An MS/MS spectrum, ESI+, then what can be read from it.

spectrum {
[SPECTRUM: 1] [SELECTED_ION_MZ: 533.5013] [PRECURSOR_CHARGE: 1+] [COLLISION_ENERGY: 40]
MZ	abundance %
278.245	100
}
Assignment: Composition C32H66N2NaO2+; not identified further. Another ion of the same compound would help confirm this. Estimated probability 0.98. Eluted at 9.6 min.
Peak assignments: 278.245 C16H33NNaO+

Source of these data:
Source: Triticum aestivum
Mass spectrometer: Thermo Q Exactive HF-X Orbitrap
Material: grain
Extract: 80% methanol
Strain: Zhoumai 22
Method: positive polarity, C18
Sample: cultivar: ZM22; chromatography: Reversed phase; Thermo Hypersil GOLD C18 (100 x 2.1mm, 1.9um)
Study: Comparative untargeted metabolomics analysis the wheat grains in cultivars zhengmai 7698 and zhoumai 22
